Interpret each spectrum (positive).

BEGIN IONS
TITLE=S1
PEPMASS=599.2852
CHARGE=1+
267.1112 12 C16H15N2O2+
285.1216 15 C16H17N2O3+
287.1364 8 C16H19N2O3+
296.1261 14 C18H18NO3+
299.1384 100 C17H19N2O3+
300.1425 20
313.1531 19 C18H21N2O3+
582.2576 24 C34H36N3O6+ (loss of NH3)
583.2617 9
599.2842 8 C34H39N4O6+ precursor
END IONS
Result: Likely formula C34H38N4O6 ([M+H]+, ion C34H39N4O6+). Class: Tetrapyrroles and derivatives. (p = 0.98). Elutes at 279 s.

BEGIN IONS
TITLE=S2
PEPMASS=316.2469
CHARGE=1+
85.0287 100 C4H5O2+
95.0837 6
144.1004 32 C7H14NO2+
155.1406 10
194.1196 8
225.1041 7
227.1121 8
241.0938 12
257.1732 12 C14H25O4+ (loss of C3H9N)
316.2473 18 C17H34NO4+ precursor
END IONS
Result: acylcarnitine; CAR 10:0; C17H33NO4; [M+H]+. Elutes at 294 s.

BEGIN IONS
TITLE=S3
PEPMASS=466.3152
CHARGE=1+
158.0811 38 C7H12NO3+ (*C(C)CCC(=O)NCC(=O)O)
199.1475 32 C15H19+
209.1322 58 C16H17+
213.1627 37 C16H21+
227.1430 49 C16H19O+
227.1793 30 C17H23+
319.2410 63 C24H31+
337.2516 97 C24H33O+
412.2842 100 C26H38NO3+ (loss of 3 H2O)
413.2881 29
END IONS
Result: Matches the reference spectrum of glycocholic acid. Formula C26H43NO6, ion [M+H]+, structure CC(CCC(=O)NCC(=O)O)C1CCC2C3C(O)CC4CC(O)CCC4(C)C3CC(O)C12C. Elutes at 286 s.

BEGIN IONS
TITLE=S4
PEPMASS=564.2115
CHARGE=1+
132.0439 16 C8H6NO+
143.0810 100 C6H11N2O2+
160.0422 81 C6H10NO2S+
173.0705 8 C10H9N2O+
192.1009 14 C11H14NO2+
201.0648 20
259.0714 21 C13H11N2O4+
333.0890 33 C16H17N2O4S+
376.0937 17 C17H18N3O5S+
422.1359 7 C19H24N3O6S+
END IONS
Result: Likely formula C25H33N5O8S ([M+H]+, ion C25H34N5O8S+). Class: Carboxylic acids and derivatives. (p = 0.92). Elutes at 268 s.
Candidates for C25H33N5O8S [M+H]+, with the chance of each: CCOC(=O)C(NC(=O)C(NC(=O)N1CCN(CC)C(=O)C1=O)c1ccccc1)C1NC(C(=O)O)C(C)(C)S1 (in silico) 22%; other 78%

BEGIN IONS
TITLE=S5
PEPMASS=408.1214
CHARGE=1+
114.0367 33 C5H8NS+
160.0424 100 C6H10NO2S+
161.0457 7
162.9695 7 C4H3O5S+
216.0777 7
218.0308 11 C10H6N2O4+•
220.9887 9
253.1982 9
293.0880 7
348.0988 7 C16H18N3O4S+ (loss of C2H4O2)
END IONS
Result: Likely formula C18H21N3O6S ([M+H]+, ion C18H22N3O6S+). (p = 0.94). Elutes at 270 s.

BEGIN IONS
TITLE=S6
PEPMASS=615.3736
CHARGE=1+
215.1814 7
241.1935 11 C18H25+
253.1945 14 C19H25+
255.2121 9
299.1340 7 C11H23O9+
349.2912 16 C19H41O5+
367.2994 17
385.3090 100 C26H41O2+
386.3135 23
403.3154 16
END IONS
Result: Likely formula C32H54O11 ([M+H]+, ion C32H55O11+). Class: Steroids and steroid derivatives. (p = 0.92). Elutes at 284 s.

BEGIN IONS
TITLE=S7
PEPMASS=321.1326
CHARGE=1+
159.0437 30 C10H7O2+
160.0471 3
177.0536 30 C10H9O3+
178.0575 4
195.0651 6 C10H11O4+ (*c1c(O)c2c(c(C)c1OC)COC2=O)
207.0646 100 C11H11O4+ (*Cc1c(O)c2c(c(C)c1OC)COC2=O)
208.0679 14
END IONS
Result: Level 2: mycophenolic acid | C17H20O6 | [M+H]+ | COc1c(C)c2c(c(O)c1CC=C(C)CCC(=O)O)C(=O)OC2 Regioisomers cannot be ruled out by MS2. Class: Organoheterocyclic compounds > Isocoumarans. Elutes at 291 s.

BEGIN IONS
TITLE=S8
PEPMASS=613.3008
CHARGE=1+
180.1004 13 C10H14NO2+
296.1263 23 C18H18NO3+
299.1383 82 C17H19N2O3+
300.1441 23
301.1503 15 C12H21N4O5+
313.1544 100 C18H21N2O3+
314.1577 20
596.2758 27 C35H38N3O6+ (loss of NH3)
597.2805 19 C35H39N3O6+•
613.3012 21 C35H41N4O6+ precursor
END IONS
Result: Likely formula C35H40N4O6 ([M+H]+, ion C35H41N4O6+). Class: Tetrapyrroles and derivatives. (p = 0.96). Elutes at 280 s.
Candidates for C35H40N4O6 [M+H]+, with the chance of each: C=CC1=C(C)C(=Cc2[nH]c(CC3N=C(C=C4NC(=O)C(C)=C4C=C)C(C)=C3CCC(=O)OC)c(CCC(=O)OC)c2C)NC1=O (in silico) 13%; other 87%

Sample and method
Organism or sample type: Homo sapiens
Instrument: maXis
Study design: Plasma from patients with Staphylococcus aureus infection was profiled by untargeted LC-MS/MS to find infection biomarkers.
Material: plasma
Project: S aureus infection biomarkers
Repository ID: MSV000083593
